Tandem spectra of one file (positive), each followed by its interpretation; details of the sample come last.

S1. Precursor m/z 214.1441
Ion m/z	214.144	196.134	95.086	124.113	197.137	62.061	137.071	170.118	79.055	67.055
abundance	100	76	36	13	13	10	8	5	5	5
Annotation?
Composition C11H20NO3+; not identified further. RT 485 s.
Peak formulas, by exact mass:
- 62.061 C2H8NO+
- 67.055 C5H7+
- 79.055 C6H7+
- 95.086 C7H11+
- 124.113 C8H14N+
- 170.118 C9H16NO2+
- 196.134 C11H18NO2+
- 214.144 C11H20NO3+ (precursor)

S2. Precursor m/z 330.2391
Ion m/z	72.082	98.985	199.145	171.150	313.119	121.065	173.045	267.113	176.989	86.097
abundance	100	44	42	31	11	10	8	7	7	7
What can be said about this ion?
Ion C16H32N3O4+, likely [M+H]+ of C16H31N3O4; structure open. RT 489 s.
Chance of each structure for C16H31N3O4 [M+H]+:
- Val-Val-Leu, CC(C)CC(NC(=O)C(NC(=O)C(N)C(C)C)C(C)C)C(=O)O 9%
- Val-Val-Ile, CCC(C)C(NC(=O)C(NC(=O)C(N)C(C)C)C(C)C)C(=O)O 8%
- none of these 83%
Peak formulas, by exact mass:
- 72.082 C4H10N+
- 86.097 C5H12N+
- 121.065 C8H9O+
- 171.150 C9H19N2O+
- 199.145 C10H19N2O2+

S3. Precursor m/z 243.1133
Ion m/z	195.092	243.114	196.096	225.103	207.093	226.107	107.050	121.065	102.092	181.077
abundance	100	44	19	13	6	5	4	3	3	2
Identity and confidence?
Ion C14H15N2O2+, likely [M+H]+ of C14H14N2O2; structure open. Likely class: Harmala alkaloids. RT 482 s.
Chance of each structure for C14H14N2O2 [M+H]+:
- Fusarindole C, OCCC(O)c1nccc2c1[nH]c1ccccc12 45%
- 2-(10-hydroxyphenazin-5-yl)ethanol, OCCN1c2ccccc2N(O)c2ccccc21 13%
- Cordysinin E, OCC(O)Cc1nccc2c1[nH]c1ccccc12 5%
- none of these 37%
Peak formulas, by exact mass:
- 107.050 C7H7O+
- 195.092 C13H11N2+
- 207.093 C14H11N2+
- 225.103 C14H13N2O+
- 243.114 C14H15N2O2+ (precursor)

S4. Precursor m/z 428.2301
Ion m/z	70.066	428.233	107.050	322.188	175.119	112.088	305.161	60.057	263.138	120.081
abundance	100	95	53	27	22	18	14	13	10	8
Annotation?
Ion C22H30N5O4+, likely [M+H]+ of C22H29N5O4; structure open. Likely class: Carboxylic acids and derivatives. RT 485 s.
Peak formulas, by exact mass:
- 70.066 C4H8N+
- 107.050 C7H7O+
- 112.088 C5H10N3+
- 120.081 C8H10N+
- 175.119 C6H15N4O2+
- 263.138 C12H17N5O2+•
- 428.233 C22H30N5O4+ (precursor)

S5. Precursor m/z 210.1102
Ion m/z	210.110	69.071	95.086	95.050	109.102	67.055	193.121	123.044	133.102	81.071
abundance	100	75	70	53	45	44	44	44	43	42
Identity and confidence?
Composition C9H17NNaO3+; not identified further. This ion alone may not settle the call. RT 489 s.
Peak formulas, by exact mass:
- 67.055 C5H7+
- 69.071 C5H9+
- 81.071 C6H9+
- 95.050 C6H7O+
- 95.086 C7H11+
- 109.102 C8H13+
- 123.044 C7H7O2+
- 210.110 C9H17NNaO3+ (precursor)

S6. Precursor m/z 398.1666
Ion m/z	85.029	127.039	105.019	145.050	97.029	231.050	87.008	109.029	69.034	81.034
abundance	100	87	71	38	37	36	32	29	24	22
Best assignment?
Ion C15H28NO11+, likely [M+NH4]+ of C15H24O11; structure open. RT 485 s.
Peak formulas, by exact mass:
- 69.034 C4H5O+
- 81.034 C5H5O+
- 85.029 C4H5O2+
- 87.008 C3H3O3+
- 97.029 C5H5O2+
- 105.019 C3H5O4+
- 109.029 C6H5O2+
- 127.039 C6H7O3+
- 145.050 C6H9O4+

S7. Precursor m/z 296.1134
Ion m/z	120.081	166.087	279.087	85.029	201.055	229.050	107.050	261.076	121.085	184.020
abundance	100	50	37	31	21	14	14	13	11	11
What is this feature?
Composition C14H18NO6+; not identified further. RT 486 s.
Peak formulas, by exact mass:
- 85.029 C4H5O2+
- 107.050 C7H7O+
- 120.081 C8H10N+
- 166.087 C9H12NO2+
- 201.055 C12H9O3+
- 229.050 C13H9O4+
- 261.076 C14H13O5+
- 279.087 C14H15O6+

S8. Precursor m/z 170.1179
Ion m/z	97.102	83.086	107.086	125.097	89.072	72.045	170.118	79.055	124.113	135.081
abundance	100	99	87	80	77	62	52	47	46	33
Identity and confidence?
Composition C9H16NO2+; not identified further. RT 485 s.
Peak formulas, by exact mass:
- 72.045 C3H6NO+
- 79.055 C6H7+
- 83.086 C6H11+
- 97.102 C7H13+
- 107.086 C8H11+
- 124.113 C8H14N+
- 125.097 C8H13O+
- 135.081 C9H11O+
- 170.118 C9H16NO2+ (precursor)

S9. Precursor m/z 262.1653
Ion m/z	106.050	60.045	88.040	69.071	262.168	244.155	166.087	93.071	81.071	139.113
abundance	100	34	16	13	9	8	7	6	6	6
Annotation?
Ion C12H24NO5+, likely [M+H]+ of C12H23NO5; structure open. Likely class: Carboxylic acids and derivatives. RT 482 s.
Peak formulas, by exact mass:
- 60.045 C2H6NO+
- 69.071 C5H9+
- 81.071 C6H9+
- 88.040 C3H6NO2+
- 93.071 C7H9+
- 106.050 C3H8NO3+
- 139.113 C9H15O+
- 166.087 C9H12NO2+
- 244.155 C12H22NO4+
- 262.168 C12H24NO5+ (precursor)

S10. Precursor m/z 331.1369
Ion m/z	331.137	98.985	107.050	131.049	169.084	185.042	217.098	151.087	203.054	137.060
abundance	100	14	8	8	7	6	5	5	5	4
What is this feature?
Ion C13H24NaO8+, likely [M+Na]+ of C13H24O8; structure open. RT 482 s.
Peak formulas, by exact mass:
- 107.050 C7H7O+
- 131.049 C9H7O+
- 137.060 C8H9O2+
- 169.084 C7H14NaO3+
- 185.042 C6H10NaO5+
- 203.054 C6H12NaO6+
- 331.137 C13H24NaO8+ (precursor)

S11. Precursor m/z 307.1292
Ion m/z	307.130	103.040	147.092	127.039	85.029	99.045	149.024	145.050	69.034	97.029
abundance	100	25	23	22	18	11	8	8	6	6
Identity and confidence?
Best ion formula, uncertain: C15H19N2O5+. RT 483 s.
Peak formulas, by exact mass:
- 69.034 C4H5O+
- 85.029 C4H5O2+
- 97.029 C5H5O2+
- 99.045 C5H7O2+
- 103.040 C4H7O3+
- 127.039 C6H7O3+
- 145.050 C6H9O4+
- 147.092 C9H11N2+
- 149.024 C8H5O3+
- 307.130 C15H19N2O5+ (precursor)

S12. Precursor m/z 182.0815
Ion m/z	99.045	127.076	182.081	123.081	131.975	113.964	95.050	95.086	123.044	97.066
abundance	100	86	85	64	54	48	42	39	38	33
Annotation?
Composition C9H12NO3+; not identified further. RT 483 s.
Peak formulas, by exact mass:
- 95.050 C6H7O+
- 95.086 C7H11+
- 97.066 C6H9O+
- 99.045 C5H7O2+
- 123.044 C7H7O2+
- 123.081 C8H11O+
- 127.076 C7H11O2+
- 182.081 C9H12NO3+ (precursor)

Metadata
Source: Cyrtopodium glutiniferum
Mass spectrometer: Q Exactive Plus
Preparation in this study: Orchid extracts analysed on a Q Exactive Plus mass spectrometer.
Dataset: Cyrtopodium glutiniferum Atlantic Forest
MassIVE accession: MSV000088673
